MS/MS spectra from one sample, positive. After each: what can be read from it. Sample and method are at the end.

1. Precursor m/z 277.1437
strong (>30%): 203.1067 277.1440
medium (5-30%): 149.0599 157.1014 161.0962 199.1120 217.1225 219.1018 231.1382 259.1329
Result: Assigned ions: 217.1225 C14H17O2+, 203.1067 C13H15O2+, 149.0599 C9H9O2+. The ion is C16H21O4+. (p = 1.00). Observed at 9.0 min.

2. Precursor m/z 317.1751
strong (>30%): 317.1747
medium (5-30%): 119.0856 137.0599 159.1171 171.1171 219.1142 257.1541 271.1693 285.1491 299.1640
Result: Fragment formulas: 299.1640 C19H23O3+, 257.1541 C17H21O2+. The ion is C19H25O4+. (p = 1.00). Observed at 9.0 min.

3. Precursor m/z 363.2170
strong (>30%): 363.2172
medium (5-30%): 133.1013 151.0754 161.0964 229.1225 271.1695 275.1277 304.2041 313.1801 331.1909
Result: Peaks explained: 331.1909 C20H27O4+, 275.1277 C16H19O4+, 133.1013 C10H13+. Ion C21H31O5+, likely [M+H]+ of C21H30O5; structure open. (p = 0.88). Observed at 9.0 min.

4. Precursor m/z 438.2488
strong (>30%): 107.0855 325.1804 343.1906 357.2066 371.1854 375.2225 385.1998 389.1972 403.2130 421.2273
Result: Peaks explained: 403.2130 C23H31O6+, 389.1972 C22H29O6+, 371.1854 C22H27O5+, 343.1906 C21H27O4+, 325.1804 C21H25O3+, 107.0855 C8H11+. Ion C23H36NO7+, likely [M+NH4]+ of C23H32O7; structure open. (p = 0.96). Observed at 9.1 min.

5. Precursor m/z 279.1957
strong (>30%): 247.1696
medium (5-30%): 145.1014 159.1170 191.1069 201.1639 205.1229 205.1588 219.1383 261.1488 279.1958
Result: Fragment formulas: 247.1696 C16H23O2+, 145.1014 C11H13+. The ion is C17H27O3+. (p = 1.00). Observed at 9.1 min.

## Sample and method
Source given for the study: Ocean Environmental Samples
Instrument: Q Exactive
Method: Q Exactive
Title: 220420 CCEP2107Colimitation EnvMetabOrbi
